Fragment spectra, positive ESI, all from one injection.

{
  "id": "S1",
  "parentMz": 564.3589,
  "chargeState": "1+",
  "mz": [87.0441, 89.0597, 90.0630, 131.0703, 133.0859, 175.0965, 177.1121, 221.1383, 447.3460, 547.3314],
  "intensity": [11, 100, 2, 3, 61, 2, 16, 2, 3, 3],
  "ion": ["C4H7O2+", "C4H9O2+ from *CCOCCO", "", "C6H11O3+", "", "C8H15O4+", "C8H17O4+ from *CCOCCOCCOCCO", "C10H21O5+ from *CCOCCOCCOCCOCCO", "", "C24H51O13+ (loss of NH3)"]
}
Neutral formula C24H50O13 ([M+NH4]+); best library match dodecaethylene glycol, SMILES OCCOCCOCCOCCOCCOCCOCCOCCOCCOCCOCCOCCO. A positional isomer or stereoisomer could give the same spectrum. Class: Organooxygen compounds. Retention time: 6.4 min.

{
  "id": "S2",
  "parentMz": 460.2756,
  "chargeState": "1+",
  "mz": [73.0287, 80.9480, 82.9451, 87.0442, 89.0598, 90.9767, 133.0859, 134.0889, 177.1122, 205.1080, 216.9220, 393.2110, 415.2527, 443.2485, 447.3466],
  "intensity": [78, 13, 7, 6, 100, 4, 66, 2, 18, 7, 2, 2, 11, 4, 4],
  "ion": ["C3H5O2+", "", "", "C4H7O2+", "C4H9O2+", "", "", "", "C8H17O4+", "C9H17O5+", "", "", "C18H39O10+ (loss of CH3NO)", "C19H39O11+ (loss of NH3)", ""]
}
Ion C19H42NO11+, likely [M+NH4]+ of C19H38O11; structure open. Class: Carboxylic acids and derivatives. Retention time: 6.6 min.
Candidates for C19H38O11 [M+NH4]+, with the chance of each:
  O=COCCOCCOCCOCCOCCOCCOCCOCCOCCO (in silico): 21%
  other: 79%

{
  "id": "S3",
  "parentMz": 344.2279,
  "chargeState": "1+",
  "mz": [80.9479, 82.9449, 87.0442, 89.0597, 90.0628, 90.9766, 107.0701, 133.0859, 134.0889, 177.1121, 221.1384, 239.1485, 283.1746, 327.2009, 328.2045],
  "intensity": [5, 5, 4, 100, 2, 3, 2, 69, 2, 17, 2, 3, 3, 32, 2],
  "ion": ["", "", "", "C4H9O2+ from *CCOCCO", "", "", "", "", "", "C8H17O4+ from *CCOCCOCCOCCO", "", "", "", "C14H31O8+ (loss of NH3)", ""]
}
[M+NH4]+ of C14H30O8: heptaethylene glycol, OCCOCCOCCOCCOCCOCCOCCO. Retention time: 6.4 min.
Candidates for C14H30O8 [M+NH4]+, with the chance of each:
  heptaethylene glycol, OCCOCCOCCOCCOCCOCCOCCO: 96%
  other: 4%

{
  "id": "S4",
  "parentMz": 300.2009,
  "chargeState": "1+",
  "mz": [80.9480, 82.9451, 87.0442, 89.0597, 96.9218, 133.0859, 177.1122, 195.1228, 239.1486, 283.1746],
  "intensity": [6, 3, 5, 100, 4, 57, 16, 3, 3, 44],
  "ion": ["", "", "C4H7O2+", "C4H9O2+ from *CCOCCO", "", "", "", "", "", "C12H27O7+ (loss of NH3)"]
}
[M+NH4]+ of C12H26O7: Hexaethylene glycol, OCCOCCOCCOCCOCCOCCO. Class: Organooxygen compounds. Retention time: 6.6 min.
Candidates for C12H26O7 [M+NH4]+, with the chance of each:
  Hexaethylene glycol, OCCOCCOCCOCCOCCOCCO: 94%
  other: 6%

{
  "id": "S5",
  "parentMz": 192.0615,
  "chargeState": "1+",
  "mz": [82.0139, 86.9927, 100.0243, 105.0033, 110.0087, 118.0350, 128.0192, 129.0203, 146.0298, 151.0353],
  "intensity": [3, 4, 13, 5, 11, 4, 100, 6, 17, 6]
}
Unassigned. Retention time: 6.6 min.

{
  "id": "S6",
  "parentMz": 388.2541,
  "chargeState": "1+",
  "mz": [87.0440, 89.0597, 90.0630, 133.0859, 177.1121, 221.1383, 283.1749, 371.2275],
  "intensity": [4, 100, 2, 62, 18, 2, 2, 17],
  "ion": ["", "C4H9O2+ from *CCOCCO", "", "", "C8H17O4+ from *CCOCCOCCOCCO", "", "", "C16H35O9+ (loss of NH3)"]
}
[M+NH4]+ of C16H34O9: Octaethylene glycol, OCCOCCOCCOCCOCCOCCOCCOCCO. Retention time: 6.5 min.
Candidates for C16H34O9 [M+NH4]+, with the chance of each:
  Octaethylene glycol, OCCOCCOCCOCCOCCOCCOCCOCCO: 90%
  other: 10%

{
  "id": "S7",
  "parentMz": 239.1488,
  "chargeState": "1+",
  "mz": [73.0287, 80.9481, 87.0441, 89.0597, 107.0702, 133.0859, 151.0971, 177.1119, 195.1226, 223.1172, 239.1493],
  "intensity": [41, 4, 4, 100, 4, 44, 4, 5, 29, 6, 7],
  "ion": ["C3H5O2+", "", "", "C4H9O2+", "", "", "C6H15O4+ (loss of C4H8O2)", "C8H17O4+ (loss of C2H6O2)", "C8H19O5+ (loss of C2H4O)", "C9H19O6+ (loss of CH4)", "precursor"]
}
The ion is C10H23O6+. Class: Organooxygen compounds. Retention time: 6.4 min.

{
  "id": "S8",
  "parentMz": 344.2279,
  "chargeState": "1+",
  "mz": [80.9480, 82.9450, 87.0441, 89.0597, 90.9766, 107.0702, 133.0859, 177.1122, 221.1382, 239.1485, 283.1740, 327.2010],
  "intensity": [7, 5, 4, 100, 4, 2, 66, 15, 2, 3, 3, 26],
  "ion": ["", "", "C4H7O2+", "C4H9O2+ from *CCOCCO", "", "", "", "C8H17O4+ from *CCOCCOCCOCCO", "", "", "", "C14H31O8+ (loss of NH3)"]
}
[M+NH4]+ of C14H30O8: heptaethylene glycol, OCCOCCOCCOCCOCCOCCOCCO. Class: Organooxygen compounds. Retention time: 6.6 min.
Candidates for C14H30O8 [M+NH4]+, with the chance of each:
  heptaethylene glycol, OCCOCCOCCOCCOCCOCCOCCO: 96%
  other: 4%

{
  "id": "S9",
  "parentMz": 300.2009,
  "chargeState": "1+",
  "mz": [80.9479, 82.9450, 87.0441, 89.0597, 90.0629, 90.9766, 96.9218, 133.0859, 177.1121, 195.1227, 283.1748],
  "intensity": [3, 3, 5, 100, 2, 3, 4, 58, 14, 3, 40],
  "ion": ["", "", "C4H7O2+", "C4H9O2+ from *CCOCCO", "", "", "", "", "", "", "C12H27O7+ (loss of NH3)"]
}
[M+NH4]+ of C12H26O7: Hexaethylene glycol, OCCOCCOCCOCCOCCOCCO. Retention time: 6.4 min.
Candidates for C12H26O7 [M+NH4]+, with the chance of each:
  Hexaethylene glycol, OCCOCCOCCOCCOCCOCCO: 94%
  other: 6%

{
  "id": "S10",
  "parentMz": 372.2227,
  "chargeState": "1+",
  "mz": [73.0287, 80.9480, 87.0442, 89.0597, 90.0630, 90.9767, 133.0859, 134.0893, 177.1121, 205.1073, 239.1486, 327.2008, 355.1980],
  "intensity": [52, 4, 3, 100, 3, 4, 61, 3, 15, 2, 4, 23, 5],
  "ion": ["C3H5O2+", "", "", "C4H9O2+", "", "", "", "", "C8H17O4+", "", "", "C14H31O8+ (loss of CH3NO)", ""]
}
Ion C15H34NO9+, likely [M+NH4]+ of C15H30O9; structure open. Class: Carboxylic acids and derivatives. Retention time: 6.5 min.
Candidates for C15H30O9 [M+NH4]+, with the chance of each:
  O=COCCOCCOCCOCCOCCOCCOCCO (in silico): 22%
  O=C(O)CCOCCOCCOCCOCCOCCOCCO: 5%
  other: 73%

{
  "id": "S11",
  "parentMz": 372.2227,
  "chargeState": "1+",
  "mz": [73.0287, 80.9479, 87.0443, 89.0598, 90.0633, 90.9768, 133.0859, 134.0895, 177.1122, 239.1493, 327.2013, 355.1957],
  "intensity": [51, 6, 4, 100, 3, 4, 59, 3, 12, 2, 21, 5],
  "ion": ["C3H5O2+", "", "", "C4H9O2+", "", "", "", "", "C8H17O4+", "", "C14H31O8+ (loss of CH3NO)", "C15H31O9+ (loss of NH3)"]
}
Ion C15H34NO9+, likely [M+NH4]+ of C15H30O9; structure open. Retention time: 6.6 min.
Candidates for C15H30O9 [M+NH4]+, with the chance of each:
  O=COCCOCCOCCOCCOCCOCCOCCO (in silico): 22%
  O=C(O)CCOCCOCCOCCOCCOCCOCCO: 5%
  other: 73%

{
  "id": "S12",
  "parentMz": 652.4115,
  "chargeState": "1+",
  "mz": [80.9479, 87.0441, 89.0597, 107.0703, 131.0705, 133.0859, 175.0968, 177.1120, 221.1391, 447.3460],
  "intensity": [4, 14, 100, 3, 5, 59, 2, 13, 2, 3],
  "ion": ["", "C4H7O2+", "C4H9O2+", "", "C6H11O3+", "", "C8H15O4+", "C8H17O4+", "C10H21O5+", ""]
}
[M+NH4]+ of C28H58O15. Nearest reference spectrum HO-PEG14-OH, OCCOCCOCCOCCOCCOCCOCCOCCOCCOCCOCCOCCOCCOCCO; the fit is partial, so an isomer is as likely. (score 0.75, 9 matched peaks). Retention time: 6.5 min.

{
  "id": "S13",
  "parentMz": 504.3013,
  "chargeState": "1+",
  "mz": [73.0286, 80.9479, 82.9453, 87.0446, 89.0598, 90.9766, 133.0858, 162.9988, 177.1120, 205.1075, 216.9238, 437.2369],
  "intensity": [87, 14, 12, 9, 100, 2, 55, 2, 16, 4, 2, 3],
  "ion": ["C3H5O2+", "", "", "C4H7O2+", "C4H9O2+", "", "", "", "C8H17O4+", "", "", ""]
}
Ion C21H46NO12+, likely [M+NH4]+ of C21H42O12; structure open. Class: Carboxylic acids and derivatives. Retention time: 6.6 min.

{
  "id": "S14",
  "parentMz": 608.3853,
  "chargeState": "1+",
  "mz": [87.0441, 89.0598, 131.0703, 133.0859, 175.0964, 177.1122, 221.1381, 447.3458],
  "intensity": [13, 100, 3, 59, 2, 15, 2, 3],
  "ion": ["C4H7O2+", "C4H9O2+", "", "", "", "C8H17O4+", "C10H21O5+", ""]
}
Level 3: C26H54O14 | [M+NH4]+ | HO-PEG13-OH or isomer | OCCOCCOCCOCCOCCOCCOCCOCCOCCOCCOCCOCCOCCO. Retention time: 6.6 min.

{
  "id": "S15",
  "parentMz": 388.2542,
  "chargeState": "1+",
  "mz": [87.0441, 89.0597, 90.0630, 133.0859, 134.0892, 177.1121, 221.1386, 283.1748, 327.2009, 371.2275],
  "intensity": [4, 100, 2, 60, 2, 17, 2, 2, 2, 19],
  "ion": ["", "C4H9O2+ from *CCOCCO", "", "", "", "C8H17O4+ from *CCOCCOCCOCCO", "", "", "", "C16H35O9+ (loss of NH3)"]
}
[M+NH4]+ of C16H34O9: Octaethylene glycol, OCCOCCOCCOCCOCCOCCOCCOCCO. Class: Organooxygen compounds. Retention time: 6.7 min.
Candidates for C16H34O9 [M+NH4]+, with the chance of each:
  Octaethylene glycol, OCCOCCOCCOCCOCCOCCOCCOCCO: 90%
  other: 10%

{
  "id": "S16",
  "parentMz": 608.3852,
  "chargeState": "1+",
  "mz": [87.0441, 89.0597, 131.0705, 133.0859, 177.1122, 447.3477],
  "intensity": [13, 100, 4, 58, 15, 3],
  "ion": ["C4H7O2+", "C4H9O2+", "", "", "C8H17O4+", ""]
}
Tentative: HO-PEG13-OH (C26H54O14, [M+NH4]+), OCCOCCOCCOCCOCCOCCOCCOCCOCCOCCOCCOCCOCCO, or a close isomer. Retention time: 6.5 min.

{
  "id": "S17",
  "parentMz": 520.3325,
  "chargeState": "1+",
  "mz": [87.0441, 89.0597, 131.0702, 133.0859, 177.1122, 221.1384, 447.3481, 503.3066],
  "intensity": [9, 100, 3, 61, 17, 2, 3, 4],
  "ion": ["C4H7O2+", "C4H9O2+ from *CCOCCO", "C6H11O3+", "", "C8H17O4+ from *CCOCCOCCOCCO", "C10H21O5+ from *CCOCCOCCOCCOCCO", "", "C22H47O12+ (loss of NH3)"]
}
Putatively undecaethylene glycol (C22H46O12, [M+NH4]+): OCCOCCOCCOCCOCCOCCOCCOCCOCCOCCOCCO. Retention time: 6.7 min.

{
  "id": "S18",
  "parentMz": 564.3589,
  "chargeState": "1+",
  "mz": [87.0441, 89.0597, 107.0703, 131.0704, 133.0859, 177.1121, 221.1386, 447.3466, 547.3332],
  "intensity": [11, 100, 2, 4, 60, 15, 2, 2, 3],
  "ion": ["C4H7O2+", "C4H9O2+ from *CCOCCO", "", "C6H11O3+", "", "C8H17O4+ from *CCOCCOCCOCCO", "C10H21O5+ from *CCOCCOCCOCCOCCO", "", "C24H51O13+ (loss of NH3)"]
}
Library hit: dodecaethylene glycol; C24H50O13; [M+NH4]+; OCCOCCOCCOCCOCCOCCOCCOCCOCCOCCOCCOCCO. Retention time: 6.6 min.

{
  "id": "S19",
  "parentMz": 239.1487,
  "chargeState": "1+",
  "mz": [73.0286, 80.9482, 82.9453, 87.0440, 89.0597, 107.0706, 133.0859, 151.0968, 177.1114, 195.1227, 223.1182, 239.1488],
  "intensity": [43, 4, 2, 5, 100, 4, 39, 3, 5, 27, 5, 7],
  "ion": ["C3H5O2+", "", "", "C4H7O2+", "C4H9O2+", "", "", "", "C8H17O4+ (loss of C2H6O2)", "C8H19O5+ (loss of C2H4O)", "C9H19O6+ (loss of CH4)", "precursor"]
}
The ion is C10H23O6+. Class: Organooxygen compounds. Retention time: 6.5 min.

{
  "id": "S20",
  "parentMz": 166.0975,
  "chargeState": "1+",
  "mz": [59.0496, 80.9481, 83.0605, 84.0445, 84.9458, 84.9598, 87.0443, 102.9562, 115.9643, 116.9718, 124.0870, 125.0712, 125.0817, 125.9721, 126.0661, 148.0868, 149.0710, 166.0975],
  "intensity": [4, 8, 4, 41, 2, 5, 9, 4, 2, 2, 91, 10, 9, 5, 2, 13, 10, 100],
  "ion": ["", "", "C4H7N2+ (loss of C4H5NO)", "C4H6NO+ (loss of C4H6N2)", "", "", "", "", "", "", "C6H10N3+ (loss of C2H2O)", "C6H9N2O+ (loss of C2H3N)", "", "", "", "C8H10N3+ (loss of H2O)", "C8H9N2O+ (loss of NH3)", "precursor"]
}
The ion is C8H12N3O+. Retention time: 6.4 min.

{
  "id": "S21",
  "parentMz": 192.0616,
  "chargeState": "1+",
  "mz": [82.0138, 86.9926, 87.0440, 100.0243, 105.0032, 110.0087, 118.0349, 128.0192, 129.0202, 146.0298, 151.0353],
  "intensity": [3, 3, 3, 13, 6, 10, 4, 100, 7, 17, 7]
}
Unknown. Retention time: 6.4 min.

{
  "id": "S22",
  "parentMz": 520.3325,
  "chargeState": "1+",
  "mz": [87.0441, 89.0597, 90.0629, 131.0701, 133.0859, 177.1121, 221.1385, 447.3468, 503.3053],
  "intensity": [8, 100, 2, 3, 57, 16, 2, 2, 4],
  "ion": ["C4H7O2+", "C4H9O2+ from *CCOCCO", "", "C6H11O3+", "", "C8H17O4+ from *CCOCCOCCOCCO", "C10H21O5+ from *CCOCCOCCOCCOCCO", "", "C22H47O12+ (loss of NH3)"]
}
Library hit: undecaethylene glycol; C22H46O12; [M+NH4]+; C(COCCOCCOCCOCCOCCOCCOCCOCCOCCO)OCCO. Retention time: 6.5 min.

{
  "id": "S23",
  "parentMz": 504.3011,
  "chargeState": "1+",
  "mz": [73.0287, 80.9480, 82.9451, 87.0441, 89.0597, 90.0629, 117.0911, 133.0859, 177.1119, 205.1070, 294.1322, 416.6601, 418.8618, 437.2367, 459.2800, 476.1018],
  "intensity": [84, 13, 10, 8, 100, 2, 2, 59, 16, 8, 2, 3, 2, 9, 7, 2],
  "ion": ["C3H5O2+", "", "", "C4H7O2+", "C4H9O2+", "", "", "", "C8H17O4+", "C9H17O5+", "", "", "", "C20H37O10+ (loss of CH9NO2)", "C20H43O11+ (loss of CH3NO)", ""]
}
Ion C21H46NO12+, likely [M+NH4]+ of C21H42O12; structure open. Class: Carboxylic acids and derivatives. Retention time: 6.4 min.

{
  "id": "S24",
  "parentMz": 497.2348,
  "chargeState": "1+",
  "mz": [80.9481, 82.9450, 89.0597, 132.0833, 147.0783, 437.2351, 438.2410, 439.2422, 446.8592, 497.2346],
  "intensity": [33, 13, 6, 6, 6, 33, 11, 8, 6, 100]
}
Not annotated. Retention time: 6.4 min.

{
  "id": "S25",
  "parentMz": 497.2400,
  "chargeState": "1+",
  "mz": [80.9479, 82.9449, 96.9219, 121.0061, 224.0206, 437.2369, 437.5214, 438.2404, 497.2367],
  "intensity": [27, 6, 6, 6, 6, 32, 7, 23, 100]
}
Unknown. Retention time: 6.6 min.

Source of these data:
Source given for the study: environmental samples
Instrument: Q Exactive
Preparation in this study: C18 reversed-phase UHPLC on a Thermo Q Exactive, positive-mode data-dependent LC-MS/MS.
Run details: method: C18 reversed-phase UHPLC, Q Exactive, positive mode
Project: EMP 500 Metabolomics
Keywords: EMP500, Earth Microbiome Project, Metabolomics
